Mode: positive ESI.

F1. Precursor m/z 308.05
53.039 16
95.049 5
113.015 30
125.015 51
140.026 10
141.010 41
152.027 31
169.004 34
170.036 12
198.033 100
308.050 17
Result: C15H14ClNO2S, seen as [M+H]+. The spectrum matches Clopidogrel carboxylic acid, O=C(O)C(c1ccccc1Cl)N1CCc2sccc2C1 (MSI level 2). Regioisomers cannot be ruled out by MS2. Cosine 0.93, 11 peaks. Elutes at 4.0 min.
Peaks:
  95.049: C6H7O+
  113.015: C6H6Cl+ (*c1ccccc1Cl)
  125.015: C7H6Cl+ chlorobenzyl
  140.026: C7H7ClN+ (loss of C8H8O2S)
  141.010: C7H6ClO+ (loss of C8H9NOS)
  152.027: C8H7ClN+ (loss of C7H8O2S)
  170.036: C8H9ClNO+ (loss of C7H6OS)
  198.033: C9H9ClNO2+ (loss of C6H6S)
  308.050: C15H15ClNO2S+ (precursor)

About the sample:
Organism or sample type: Homo sapiens
Acquired on: Q Exactive
Preparation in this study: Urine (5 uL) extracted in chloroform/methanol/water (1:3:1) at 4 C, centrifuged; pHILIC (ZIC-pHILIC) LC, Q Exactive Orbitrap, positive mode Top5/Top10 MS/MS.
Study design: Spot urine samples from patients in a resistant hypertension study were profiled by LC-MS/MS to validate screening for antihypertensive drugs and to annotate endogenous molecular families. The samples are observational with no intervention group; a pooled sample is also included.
Extract: chloroform/methanol/water (1:3:1)
Material: urine
Clinical group: resistant hypertension patients
Smoking: NonSmoker
Method: pHILIC, Q Exactive, positive mode MS/MS
Data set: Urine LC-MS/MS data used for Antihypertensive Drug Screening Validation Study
